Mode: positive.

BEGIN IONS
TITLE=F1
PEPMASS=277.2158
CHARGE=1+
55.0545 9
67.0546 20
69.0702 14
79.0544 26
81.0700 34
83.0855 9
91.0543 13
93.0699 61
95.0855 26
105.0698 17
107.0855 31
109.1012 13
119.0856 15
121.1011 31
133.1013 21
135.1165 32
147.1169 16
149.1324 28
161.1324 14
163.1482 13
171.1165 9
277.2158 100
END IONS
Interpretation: Ion formula C18H29O2+; adduct and structure open. Confidence 1.00. It comes off at 4.1 min.
Assigned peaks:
m/z 55.0545 C4H7+
m/z 67.0546 C5H7+
m/z 69.0702 C5H9+
m/z 79.0544 C6H7+
m/z 81.0700 C6H9+
m/z 83.0855 C6H11+
m/z 91.0543 C7H7+
m/z 93.0699 C7H9+
m/z 95.0855 C7H11+
m/z 105.0698 C8H9+
m/z 107.0855 C8H11+
m/z 109.1012 C8H13+
m/z 119.0856 C9H11+
m/z 121.1011 C9H13+
m/z 133.1013 C10H13+
m/z 135.1165 C10H15+
m/z 147.1169 C11H15+
m/z 149.1324 C11H17+
m/z 161.1324 C12H17+
m/z 163.1482 C12H19+
m/z 277.2158 C18H29O2+ (precursor)

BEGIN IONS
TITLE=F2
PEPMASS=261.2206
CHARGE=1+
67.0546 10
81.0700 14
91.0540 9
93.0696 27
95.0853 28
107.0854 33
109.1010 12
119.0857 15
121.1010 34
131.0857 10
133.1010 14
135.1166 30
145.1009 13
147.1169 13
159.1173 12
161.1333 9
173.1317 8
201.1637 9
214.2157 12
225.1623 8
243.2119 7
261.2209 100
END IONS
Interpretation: Ion formula C18H29O+; adduct and structure open. Confidence 1.00. It comes off at 4.4 min.
Assigned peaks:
m/z 67.0546 C5H7+
m/z 81.0700 C6H9+
m/z 91.0540 C7H7+
m/z 93.0696 C7H9+
m/z 95.0853 C7H11+
m/z 107.0854 C8H11+
m/z 109.1010 C8H13+
m/z 119.0857 C9H11+
m/z 121.1010 C9H13+
m/z 131.0857 C10H11+
m/z 133.1010 C10H13+
m/z 135.1166 C10H15+
m/z 145.1009 C11H13+
m/z 147.1169 C11H15+
m/z 159.1173 C12H15+
m/z 161.1333 C12H17+
m/z 173.1317 C13H17+ loss of C5H12O
m/z 201.1637 C15H21+ loss of C3H8O
m/z 261.2209 C18H29O+ (precursor)

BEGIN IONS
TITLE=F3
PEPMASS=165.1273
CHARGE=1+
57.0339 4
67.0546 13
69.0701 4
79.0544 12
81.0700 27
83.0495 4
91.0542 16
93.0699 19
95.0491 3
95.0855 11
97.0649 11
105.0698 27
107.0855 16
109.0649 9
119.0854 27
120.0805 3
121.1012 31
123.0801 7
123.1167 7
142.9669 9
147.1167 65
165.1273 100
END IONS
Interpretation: Ion C11H17O+, likely [M+H]+ of C11H16O; structure open. Confidence 0.82. It comes off at 4.0 min.
Candidates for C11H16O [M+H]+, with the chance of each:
bicyclo[5.3.1]undec-7-en-2-one, O=C1CCCCC2=CCCC1C2, p=0.10
not listed, p=0.90
Assigned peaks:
m/z 57.0339 C3H5O+
m/z 67.0546 C5H7+ loss of C6H10O
m/z 69.0701 C5H9+ loss of C6H8O
m/z 79.0544 C6H7+ loss of C5H10O
m/z 81.0700 C6H9+ loss of C5H8O
m/z 83.0495 C5H7O+ loss of C6H10
m/z 91.0542 C7H7+ loss of C4H10O
m/z 93.0699 C7H9+ loss of C4H8O
m/z 95.0491 C6H7O+ loss of C5H10
m/z 95.0855 C7H11+ loss of C4H6O
m/z 97.0649 C6H9O+ loss of C5H8
m/z 105.0698 C8H9+ loss of C3H8O
m/z 107.0855 C8H11+ loss of C3H6O
m/z 109.0649 C7H9O+ loss of C4H8
m/z 119.0854 C9H11+ loss of C2H6O
m/z 121.1012 C9H13+ loss of C2H4O
m/z 123.0801 C8H11O+ loss of C3H6
m/z 123.1167 C9H15+ loss of C2H2O
m/z 147.1167 C11H15+ loss of H2O
m/z 165.1273 C11H17O+ (precursor)

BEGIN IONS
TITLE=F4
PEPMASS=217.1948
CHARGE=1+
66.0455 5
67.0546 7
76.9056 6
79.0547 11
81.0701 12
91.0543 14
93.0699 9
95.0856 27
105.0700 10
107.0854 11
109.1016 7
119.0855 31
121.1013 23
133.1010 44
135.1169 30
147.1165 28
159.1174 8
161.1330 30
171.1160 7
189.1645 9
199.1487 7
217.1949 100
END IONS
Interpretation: Ion formula C16H25+; adduct and structure open. Confidence 1.00. It comes off at 4.6 min.
Assigned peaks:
m/z 67.0546 C5H7+
m/z 79.0547 C6H7+
m/z 81.0701 C6H9+
m/z 91.0543 C7H7+
m/z 93.0699 C7H9+
m/z 95.0856 C7H11+
m/z 105.0700 C8H9+
m/z 107.0854 C8H11+
m/z 109.1016 C8H13+
m/z 119.0855 C9H11+ loss of C7H14
m/z 121.1013 C9H13+ loss of C7H12
m/z 133.1010 C10H13+ loss of C6H12
m/z 135.1169 C10H15+ loss of C6H10
m/z 147.1165 C11H15+ loss of C5H10
m/z 159.1174 C12H15+ loss of C4H10
m/z 161.1330 C12H17+ loss of C4H8
m/z 189.1645 C14H21+ loss of C2H4
m/z 217.1949 C16H25+ (precursor)

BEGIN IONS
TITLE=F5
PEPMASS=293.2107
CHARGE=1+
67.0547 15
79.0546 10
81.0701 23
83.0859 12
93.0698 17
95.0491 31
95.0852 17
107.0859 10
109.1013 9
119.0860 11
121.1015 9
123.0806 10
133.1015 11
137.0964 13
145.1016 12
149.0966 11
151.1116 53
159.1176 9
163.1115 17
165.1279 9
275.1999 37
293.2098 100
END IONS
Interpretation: Ion formula C18H29O3+; adduct and structure open. Confidence 1.00. It comes off at 4.2 min.
Assigned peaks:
m/z 67.0547 C5H7+
m/z 79.0546 C6H7+
m/z 81.0701 C6H9+
m/z 83.0859 C6H11+
m/z 93.0698 C7H9+
m/z 95.0491 C6H7O+
m/z 95.0852 C7H11+
m/z 107.0859 C8H11+
m/z 109.1013 C8H13+
m/z 119.0860 C9H11+
m/z 121.1015 C9H13+
m/z 123.0806 C8H11O+
m/z 133.1015 C10H13+
m/z 137.0964 C9H13O+
m/z 145.1016 C11H13+
m/z 149.0966 C10H13O+
m/z 151.1116 C10H15O+
m/z 159.1176 C12H15+
m/z 163.1115 C11H15O+
m/z 165.1279 C11H17O+
m/z 275.1999 C18H27O2+ loss of H2O
m/z 293.2098 C18H29O3+ (precursor)

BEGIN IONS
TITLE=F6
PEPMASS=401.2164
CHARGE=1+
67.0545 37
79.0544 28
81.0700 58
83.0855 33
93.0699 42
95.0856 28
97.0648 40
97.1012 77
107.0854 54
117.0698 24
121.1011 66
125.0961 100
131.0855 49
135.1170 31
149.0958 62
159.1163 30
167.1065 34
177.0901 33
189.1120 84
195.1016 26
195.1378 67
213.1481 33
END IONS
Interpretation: Ion C20H33O8+, likely [M+H]+ of C20H32O8; structure open. Confidence 0.90. It comes off at 4.3 min.
Assigned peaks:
m/z 67.0545 C5H7+
m/z 79.0544 C6H7+
m/z 81.0700 C6H9+
m/z 83.0855 C6H11+
m/z 93.0699 C7H9+
m/z 95.0856 C7H11+
m/z 97.0648 C6H9O+
m/z 97.1012 C7H13+
m/z 107.0854 C8H11+
m/z 117.0698 C9H9+
m/z 121.1011 C9H13+
m/z 125.0961 C8H13O+
m/z 131.0855 C10H11+
m/z 135.1170 C10H15+
m/z 149.0958 C10H13O+
m/z 159.1163 C12H15+
m/z 167.1065 C10H15O2+
m/z 177.0901 C11H13O2+
m/z 189.1120 C9H17O4+
m/z 195.1016 C11H15O3+
m/z 195.1378 C12H19O2+
m/z 213.1481 C12H21O3+

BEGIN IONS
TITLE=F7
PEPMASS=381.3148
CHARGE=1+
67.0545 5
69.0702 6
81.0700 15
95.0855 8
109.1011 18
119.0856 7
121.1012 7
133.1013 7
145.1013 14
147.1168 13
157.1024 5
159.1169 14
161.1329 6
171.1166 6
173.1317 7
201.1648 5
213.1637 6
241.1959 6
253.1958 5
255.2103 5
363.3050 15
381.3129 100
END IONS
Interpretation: Ion formula C27H41O+; adduct and structure open. Confidence 1.00. It comes off at 4.4 min.
Candidates, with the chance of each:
Secalciferol, C=C1CCC(O)CC1=CC=C1CCCC2(C)C1CCC2C(C)CCC(O)C(C)(C)O as [M+H-2H2O]+, p=0.17
C=C(C)CC=CC(C)C1CCC2C3=CC=C4CC(O)CCC4(C)C3CCC21C as [M+H]+, p=0.16
22,25-dihydroxyvitamin D3, C=C1CCC(O)CC1=CC=C1CCCC2(C)C1CCC2C(C)C(O)CCC(C)(C)O as [M+H-2H2O]+, p=0.07
CC(C=CC1CC1C)C1CCC2C3=CC=C4CC(O)CCC4(C)C3CCC21C as [M+H]+, p=0.06
Calcitriol, C=C1C(=CC=C2CCCC3(C)C2CCC3C(C)CCCC(C)(C)O)CC(O)CC1O as [M+H-2H2O]+, p=0.05
not listed, p=0.49
Assigned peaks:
m/z 67.0545 C5H7+
m/z 69.0702 C5H9+
m/z 81.0700 C6H9+
m/z 95.0855 C7H11+
m/z 109.1011 C8H13+
m/z 119.0856 C9H11+
m/z 121.1012 C9H13+
m/z 133.1013 C10H13+
m/z 145.1013 C11H13+
m/z 147.1168 C11H15+
m/z 159.1169 C12H15+
m/z 161.1329 C12H17+
m/z 171.1166 C13H15+
m/z 173.1317 C13H17+
m/z 213.1637 C16H21+
m/z 241.1959 C18H25+
m/z 253.1958 C19H25+
m/z 255.2103 C19H27+
m/z 363.3050 C27H39+ loss of H2O
m/z 381.3129 C27H41O+ (precursor)

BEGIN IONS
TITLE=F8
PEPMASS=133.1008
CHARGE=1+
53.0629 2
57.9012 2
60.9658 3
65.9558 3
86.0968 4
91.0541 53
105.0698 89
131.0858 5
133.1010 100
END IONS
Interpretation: Ion formula C10H13+; adduct and structure open. Confidence 1.00. It comes off at 4.5 min.
Assigned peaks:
m/z 91.0541 C7H7+ loss of C3H6
m/z 105.0698 C8H9+ loss of C2H4
m/z 133.1010 C10H13+ (precursor)

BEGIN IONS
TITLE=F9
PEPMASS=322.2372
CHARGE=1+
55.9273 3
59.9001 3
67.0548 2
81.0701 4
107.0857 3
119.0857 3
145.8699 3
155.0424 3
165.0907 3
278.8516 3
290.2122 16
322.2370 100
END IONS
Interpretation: Ion formula C19H32NO3+; adduct and structure open. Confidence 0.96. It comes off at 4.6 min.
Candidates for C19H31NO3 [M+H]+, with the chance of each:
13-O-methylviriditin, CCCCC(C=C(C)C=CC=CC(=O)N1CCCC1CO)OC, p=0.16
COC1C(NCC(C)=O)CCC2(CO2)C1C(C)=CCC=C(C)C, p=0.09
COCCCC1(CO)CN(CCCc2ccccc2)CCC1O, p=0.08
COC(=O)CCCC=CCC1CC2CC(C1NC(C)=O)C2(C)C, p=0.07
not listed, p=0.60
Assigned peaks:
m/z 67.0548 C5H7+
m/z 81.0701 C6H9+
m/z 107.0857 C8H11+
m/z 119.0857 C9H11+
m/z 165.0907 C10H13O2+
m/z 290.2122 C18H28NO2+ loss of CH4O
m/z 322.2370 C19H32NO3+ (precursor)

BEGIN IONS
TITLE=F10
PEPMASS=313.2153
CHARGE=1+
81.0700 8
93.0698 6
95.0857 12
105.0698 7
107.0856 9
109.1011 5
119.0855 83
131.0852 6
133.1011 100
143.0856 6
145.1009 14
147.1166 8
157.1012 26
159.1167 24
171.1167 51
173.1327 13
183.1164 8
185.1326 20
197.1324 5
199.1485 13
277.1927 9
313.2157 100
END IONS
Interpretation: Tentative composition C21H29O2+. Confidence 0.81. It comes off at 4.3 min.
Assigned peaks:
m/z 81.0700 C6H9+
m/z 93.0698 C7H9+
m/z 95.0857 C7H11+
m/z 105.0698 C8H9+
m/z 107.0856 C8H11+
m/z 109.1011 C8H13+
m/z 119.0855 C9H11+
m/z 131.0852 C10H11+
m/z 133.1011 C10H13+
m/z 143.0856 C11H11+
m/z 145.1009 C11H13+
m/z 147.1166 C11H15+
m/z 157.1012 C12H13+
m/z 159.1167 C12H15+
m/z 171.1167 C13H15+
m/z 173.1327 C13H17+
m/z 183.1164 C14H15+
m/z 185.1326 C14H17+
m/z 197.1324 C15H17+
m/z 199.1485 C15H19+
m/z 313.2157 C21H29O2+ (precursor)

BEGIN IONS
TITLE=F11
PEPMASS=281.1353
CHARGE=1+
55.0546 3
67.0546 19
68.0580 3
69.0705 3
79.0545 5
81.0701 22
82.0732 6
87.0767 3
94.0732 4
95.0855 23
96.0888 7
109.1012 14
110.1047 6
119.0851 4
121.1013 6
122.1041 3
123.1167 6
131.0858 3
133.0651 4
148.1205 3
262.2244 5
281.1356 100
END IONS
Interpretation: Ion formula C13H22NaO5+; adduct and structure open. Another ion of the same compound would help confirm this. Confidence 0.94. It comes off at 4.3 min.
Assigned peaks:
m/z 55.0546 C4H7+
m/z 67.0546 C5H7+
m/z 69.0705 C5H9+
m/z 79.0545 C6H7+
m/z 81.0701 C6H9+
m/z 95.0855 C7H11+
m/z 109.1012 C8H13+
m/z 119.0851 C9H11+
m/z 121.1013 C9H13+
m/z 123.1167 C9H15+
m/z 131.0858 C10H11+
m/z 133.0651 C9H9O+
m/z 281.1356 C13H22NaO5+ (precursor)

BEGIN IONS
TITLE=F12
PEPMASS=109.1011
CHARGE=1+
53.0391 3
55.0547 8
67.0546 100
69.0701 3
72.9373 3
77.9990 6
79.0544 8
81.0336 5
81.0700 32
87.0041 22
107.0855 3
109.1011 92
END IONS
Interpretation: Ion formula C8H13+; adduct and structure open. Confidence 1.00. It comes off at 4.4 min.
Assigned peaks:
m/z 55.0547 C4H7+ loss of C4H6
m/z 67.0546 C5H7+ loss of C3H6
m/z 79.0544 C6H7+ loss of C2H6
m/z 81.0700 C6H9+ loss of C2H4
m/z 109.1011 C8H13+ (precursor)

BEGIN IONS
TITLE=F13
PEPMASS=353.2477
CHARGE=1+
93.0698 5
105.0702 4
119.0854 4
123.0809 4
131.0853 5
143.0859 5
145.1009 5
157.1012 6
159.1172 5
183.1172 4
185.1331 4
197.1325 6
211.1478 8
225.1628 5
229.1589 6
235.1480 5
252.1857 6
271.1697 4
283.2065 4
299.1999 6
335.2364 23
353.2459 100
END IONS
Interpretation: Ion formula C24H33O2+; adduct and structure open. May be an in-source fragment. Confidence 0.99. It comes off at 4.2 min.
Assigned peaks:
m/z 93.0698 C7H9+
m/z 105.0702 C8H9+
m/z 119.0854 C9H11+
m/z 123.0809 C8H11O+
m/z 131.0853 C10H11+
m/z 143.0859 C11H11+
m/z 145.1009 C11H13+
m/z 157.1012 C12H13+
m/z 159.1172 C12H15+
m/z 183.1172 C14H15+
m/z 185.1331 C14H17+
m/z 197.1325 C15H17+
m/z 211.1478 C16H19+
m/z 225.1628 C17H21+
m/z 229.1589 C16H21O+
m/z 235.1480 C18H19+
m/z 252.1857 C19H24+•
m/z 271.1697 C18H23O2+ loss of C6H10
m/z 283.2065 C20H27O+ loss of C4H6O
m/z 299.1999 C20H27O2+ loss of C4H6
m/z 335.2364 C24H31O+ loss of H2O
m/z 353.2459 C24H33O2+ (precursor)

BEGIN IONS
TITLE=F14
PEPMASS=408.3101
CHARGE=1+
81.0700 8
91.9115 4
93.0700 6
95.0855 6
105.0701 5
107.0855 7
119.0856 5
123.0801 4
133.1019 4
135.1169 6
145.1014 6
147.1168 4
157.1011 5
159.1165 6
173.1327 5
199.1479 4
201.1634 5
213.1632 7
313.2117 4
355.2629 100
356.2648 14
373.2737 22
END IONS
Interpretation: Level 3: related to the [M+NH4]+ ion of ChenoDeoxyCholic acid, CC(CCC(=O)O)C1CCC2C3C(O)CC4CC(O)CCC4(C)C3CCC12C, with -H2 (-2.0157 Da). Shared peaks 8, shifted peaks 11. Ion C24H42NO4+, neutral C24H38O4. Probably two fewer hydrogens (one more ring or double bond); the site is not known. Treat the relationship as a lead only. It comes off at 4.3 min.
Assigned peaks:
m/z 81.0700 C6H9+
m/z 93.0700 C7H9+
m/z 95.0855 C7H11+
m/z 105.0701 C8H9+
m/z 107.0855 C8H11+
m/z 119.0856 C9H11+
m/z 123.0801 C8H11O+
m/z 133.1019 C10H13+
m/z 135.1169 C10H15+
m/z 145.1014 C11H13+
m/z 147.1168 C11H15+
m/z 157.1011 C12H13+
m/z 159.1165 C12H15+
m/z 173.1327 C13H17+
m/z 199.1479 C15H19+
m/z 201.1634 C15H21+
m/z 213.1632 C16H21+
m/z 355.2629 C24H35O2+ loss of 2 H2O + NH3
m/z 373.2737 C24H37O3+ loss of H2O + NH3

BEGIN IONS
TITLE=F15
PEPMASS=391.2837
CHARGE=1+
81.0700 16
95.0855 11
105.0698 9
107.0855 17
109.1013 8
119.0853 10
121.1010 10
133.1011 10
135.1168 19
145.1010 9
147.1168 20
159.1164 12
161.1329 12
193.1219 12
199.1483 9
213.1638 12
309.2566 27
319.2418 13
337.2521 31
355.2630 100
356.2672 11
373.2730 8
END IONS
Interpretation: [M+H]+, C24H38O4, CC(CCC(=O)O)C1CCC2C3CCC4CC(O)CCC4(C)C3CC(=O)C12C, 12-Ketolithocholic acid [level 2]. It comes off at 4.3 min.
Assigned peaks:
m/z 81.0700 C6H9+
m/z 95.0855 C7H11+
m/z 105.0698 C8H9+
m/z 107.0855 C8H11+
m/z 109.1013 C8H13+
m/z 119.0853 C9H11+
m/z 121.1010 C9H13+
m/z 133.1011 C10H13+
m/z 135.1168 C10H15+
m/z 145.1010 C11H13+
m/z 147.1168 C11H15+
m/z 159.1164 C12H15+
m/z 161.1329 C12H17+
m/z 199.1483 C15H19+
m/z 213.1638 C16H21+
m/z 309.2566 C23H33+ loss of CH6O4
m/z 319.2418 C24H31+ loss of H8O4
m/z 337.2521 C24H33O+ loss of 3 H2O
m/z 355.2630 C24H35O2+ loss of 2 H2O
m/z 373.2730 C24H37O3+ loss of H2O

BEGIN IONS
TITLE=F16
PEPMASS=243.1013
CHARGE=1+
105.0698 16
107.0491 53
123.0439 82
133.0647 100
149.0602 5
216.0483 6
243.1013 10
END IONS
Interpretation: [M+H]+, C15H14O3, Oc1ccc(C2COc3cc(O)ccc3C2)cc1, Equol [level 2]. It comes off at 4.2 min.
Assigned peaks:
m/z 105.0698 C8H9+
m/z 107.0491 C7H7O+ hydroxybenzyl
m/z 123.0439 C7H7O2+
m/z 133.0647 C9H9O+
m/z 149.0602 C9H9O2+ loss of C6H6O
m/z 243.1013 C15H15O3+ (precursor)

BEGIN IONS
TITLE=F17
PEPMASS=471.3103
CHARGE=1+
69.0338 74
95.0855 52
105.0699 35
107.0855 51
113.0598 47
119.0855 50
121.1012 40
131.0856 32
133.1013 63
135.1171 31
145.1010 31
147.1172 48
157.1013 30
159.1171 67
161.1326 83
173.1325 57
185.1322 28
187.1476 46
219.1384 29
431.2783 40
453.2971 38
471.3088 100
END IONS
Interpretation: Ion formula C29H43O5+; adduct and structure open. Confidence 0.99. It comes off at 4.5 min.
Assigned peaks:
m/z 69.0338 C4H5O+
m/z 95.0855 C7H11+
m/z 105.0699 C8H9+
m/z 107.0855 C8H11+
m/z 113.0598 C6H9O2+
m/z 119.0855 C9H11+
m/z 121.1012 C9H13+
m/z 131.0856 C10H11+
m/z 133.1013 C10H13+
m/z 135.1171 C10H15+
m/z 145.1010 C11H13+
m/z 147.1172 C11H15+
m/z 157.1013 C12H13+
m/z 159.1171 C12H15+
m/z 161.1326 C12H17+
m/z 173.1325 C13H17+
m/z 185.1322 C14H17+
m/z 187.1476 C14H19+
m/z 219.1384 C14H19O2+
m/z 431.2783 C26H39O5+ loss of C3H4
m/z 471.3088 C29H43O5+ (precursor)

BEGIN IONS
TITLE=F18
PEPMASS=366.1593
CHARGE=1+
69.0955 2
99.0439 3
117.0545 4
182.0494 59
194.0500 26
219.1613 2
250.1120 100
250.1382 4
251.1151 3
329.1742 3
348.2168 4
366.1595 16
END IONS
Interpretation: Ion C16H24N5O3S+, likely [M+H]+ of C16H23N5O3S; structure open. Confidence 0.95. It comes off at 4.5 min.
Candidates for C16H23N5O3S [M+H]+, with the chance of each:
CSc1nc(NCC=C(C)C)c2ncn(C3CC(O)C(CO)O3)c2n1 (in silico), p=0.19
not listed, p=0.81
Assigned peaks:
m/z 117.0545 C5H9O3+
m/z 182.0494 C6H8N5S+
m/z 194.0500 C7H8N5S+
m/z 250.1120 C11H16N5S+
m/z 366.1595 C16H24N5O3S+ (precursor)

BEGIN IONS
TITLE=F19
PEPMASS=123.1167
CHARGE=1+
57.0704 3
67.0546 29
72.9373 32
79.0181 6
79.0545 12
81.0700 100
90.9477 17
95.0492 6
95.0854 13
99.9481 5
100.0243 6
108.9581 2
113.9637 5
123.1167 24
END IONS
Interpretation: Ion formula C9H15+; adduct and structure open. Confidence 1.00. It comes off at 4.1 min.
Assigned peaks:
m/z 67.0546 C5H7+ loss of C4H8
m/z 79.0545 C6H7+ loss of C3H8
m/z 81.0700 C6H9+ loss of C3H6
m/z 95.0854 C7H11+ loss of C2H4
m/z 123.1167 C9H15+ (precursor)

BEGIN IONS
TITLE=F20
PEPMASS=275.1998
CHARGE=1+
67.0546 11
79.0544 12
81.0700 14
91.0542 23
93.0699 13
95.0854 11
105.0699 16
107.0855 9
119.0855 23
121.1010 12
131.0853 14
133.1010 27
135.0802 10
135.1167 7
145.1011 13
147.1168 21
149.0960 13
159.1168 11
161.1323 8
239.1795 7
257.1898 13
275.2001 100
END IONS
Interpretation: Ion formula C18H27O2+; adduct and structure open. Confidence 1.00. It comes off at 4.3 min.
Assigned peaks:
m/z 67.0546 C5H7+
m/z 79.0544 C6H7+
m/z 81.0700 C6H9+
m/z 91.0542 C7H7+
m/z 93.0699 C7H9+
m/z 95.0854 C7H11+
m/z 105.0699 C8H9+
m/z 107.0855 C8H11+
m/z 119.0855 C9H11+
m/z 121.1010 C9H13+
m/z 131.0853 C10H11+
m/z 133.1010 C10H13+
m/z 135.0802 C9H11O+
m/z 135.1167 C10H15+
m/z 145.1011 C11H13+
m/z 147.1168 C11H15+
m/z 149.0960 C10H13O+
m/z 159.1168 C12H15+
m/z 161.1323 C12H17+
m/z 239.1795 C18H23+ loss of 2 H2O
m/z 257.1898 C18H25O+ loss of H2O
m/z 275.2001 C18H27O2+ (precursor)

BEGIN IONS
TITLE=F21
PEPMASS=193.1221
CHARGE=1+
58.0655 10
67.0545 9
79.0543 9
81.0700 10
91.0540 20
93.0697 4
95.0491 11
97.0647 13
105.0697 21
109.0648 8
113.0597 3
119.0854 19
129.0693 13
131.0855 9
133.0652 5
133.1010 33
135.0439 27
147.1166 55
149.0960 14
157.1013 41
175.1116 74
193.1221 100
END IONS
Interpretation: Ion formula C12H17O2+; adduct and structure open. Confidence 1.00. It comes off at 4.0 min.
Assigned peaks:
m/z 67.0545 C5H7+
m/z 79.0543 C6H7+
m/z 81.0700 C6H9+
m/z 91.0540 C7H7+
m/z 93.0697 C7H9+
m/z 95.0491 C6H7O+ loss of C6H10O
m/z 97.0647 C6H9O+ loss of C6H8O
m/z 105.0697 C8H9+ loss of C4H8O2
m/z 109.0648 C7H9O+ loss of C5H8O
m/z 113.0597 C6H9O2+ loss of C6H8
m/z 119.0854 C9H11+ loss of C3H6O2
m/z 129.0693 C10H9+ loss of C2H8O2
m/z 131.0855 C10H11+ loss of C2H6O2
m/z 133.0652 C9H9O+ loss of C3H8O
m/z 133.1010 C10H13+ loss of C2H4O2
m/z 135.0439 C8H7O2+ loss of C4H10
m/z 147.1166 C11H15+ loss of CH2O2
m/z 149.0960 C10H13O+ loss of C2H4O
m/z 157.1013 C12H13+ loss of 2 H2O
m/z 175.1116 C12H15O+ loss of H2O
m/z 193.1221 C12H17O2+ (precursor)

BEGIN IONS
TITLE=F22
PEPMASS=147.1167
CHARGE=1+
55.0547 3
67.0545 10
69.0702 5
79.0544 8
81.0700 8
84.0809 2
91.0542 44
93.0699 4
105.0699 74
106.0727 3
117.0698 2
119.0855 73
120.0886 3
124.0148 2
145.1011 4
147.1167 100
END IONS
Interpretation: Ion formula C11H15+; adduct and structure open. Confidence 1.00. It comes off at 4.0 min.
Assigned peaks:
m/z 55.0547 C4H7+ loss of C7H8
m/z 67.0545 C5H7+ loss of C6H8
m/z 69.0702 C5H9+ loss of C6H6
m/z 79.0544 C6H7+ loss of C5H8
m/z 81.0700 C6H9+ loss of C5H6
m/z 91.0542 C7H7+ loss of C4H8
m/z 93.0699 C7H9+ loss of C4H6
m/z 105.0699 C8H9+ loss of C3H6
m/z 119.0855 C9H11+ loss of C2H4
m/z 147.1167 C11H15+ (precursor)

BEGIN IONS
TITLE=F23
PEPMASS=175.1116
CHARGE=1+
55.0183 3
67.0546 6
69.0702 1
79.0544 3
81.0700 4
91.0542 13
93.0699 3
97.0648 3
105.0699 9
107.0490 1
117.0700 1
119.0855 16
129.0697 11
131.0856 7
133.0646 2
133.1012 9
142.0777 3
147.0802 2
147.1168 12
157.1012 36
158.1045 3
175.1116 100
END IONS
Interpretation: Ion formula C12H15O+; adduct and structure open. Confidence 1.00. It comes off at 4.1 min.
Assigned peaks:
m/z 55.0183 C3H3O+
m/z 67.0546 C5H7+
m/z 79.0544 C6H7+ loss of C6H8O
m/z 81.0700 C6H9+ loss of C6H6O
m/z 91.0542 C7H7+ loss of C5H8O
m/z 93.0699 C7H9+ loss of C5H6O
m/z 97.0648 C6H9O+ loss of C6H6
m/z 105.0699 C8H9+ loss of C4H6O
m/z 119.0855 C9H11+ loss of C3H4O
m/z 129.0697 C10H9+ loss of C2H6O
m/z 131.0856 C10H11+ loss of C2H4O
m/z 133.0646 C9H9O+ loss of C3H6
m/z 133.1012 C10H13+ loss of C2H2O
m/z 147.0802 C10H11O+ loss of C2H4
m/z 147.1168 C11H15+ loss of CO
m/z 157.1012 C12H13+ loss of H2O
m/z 175.1116 C12H15O+ (precursor)

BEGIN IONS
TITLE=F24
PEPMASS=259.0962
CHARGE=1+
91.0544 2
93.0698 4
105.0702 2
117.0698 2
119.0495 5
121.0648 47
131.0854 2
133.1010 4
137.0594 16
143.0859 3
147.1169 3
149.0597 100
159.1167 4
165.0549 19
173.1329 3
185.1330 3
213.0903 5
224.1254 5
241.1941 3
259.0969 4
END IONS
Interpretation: Ion formula C15H15O4+; adduct and structure open. Confidence 1.00. It comes off at 4.4 min.
Assigned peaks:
m/z 119.0495 C8H7O+
m/z 121.0648 C8H9O+
m/z 137.0594 C8H9O2+
m/z 149.0597 C9H9O2+
m/z 159.1167 C12H15+ loss of C3O4
m/z 165.0549 C9H9O3+ loss of C6H6O
m/z 213.0903 C14H13O2+ loss of CH2O2
m/z 259.0969 C15H15O4+ (precursor)

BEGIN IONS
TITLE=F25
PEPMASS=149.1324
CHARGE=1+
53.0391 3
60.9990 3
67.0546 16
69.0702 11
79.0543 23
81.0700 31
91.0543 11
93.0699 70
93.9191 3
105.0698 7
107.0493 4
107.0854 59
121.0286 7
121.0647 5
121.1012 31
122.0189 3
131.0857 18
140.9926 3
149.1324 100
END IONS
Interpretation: Ion formula C11H17+; adduct and structure open. Confidence 1.00. It comes off at 4.6 min.
Assigned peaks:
m/z 53.0391 C4H5+ loss of C7H12
m/z 67.0546 C5H7+ loss of C6H10
m/z 69.0702 C5H9+ loss of C6H8
m/z 79.0543 C6H7+ loss of C5H10
m/z 81.0700 C6H9+ loss of C5H8
m/z 91.0543 C7H7+ loss of C4H10
m/z 93.0699 C7H9+ loss of C4H8
m/z 105.0698 C8H9+ loss of C3H8
m/z 107.0854 C8H11+ loss of C3H6
m/z 121.1012 C9H13+ loss of C2H4
m/z 149.1324 C11H17+ (precursor)

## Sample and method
Source: Mus musculus
Mass spectrometer: Q Exactive
Preparation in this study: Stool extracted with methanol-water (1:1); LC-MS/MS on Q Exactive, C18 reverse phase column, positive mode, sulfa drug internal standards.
Latitude and longitude as deposited: 42.06 N, 87.67 W
Extract: methanol-water (1:1)
Material: stool
Strain: C57BL/6N
Treatment: BBS (control)
Method: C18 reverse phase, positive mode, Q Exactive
Sleep: sleep deprivation
Time: post stress
Data set: ONR Primary - Stool
Accession: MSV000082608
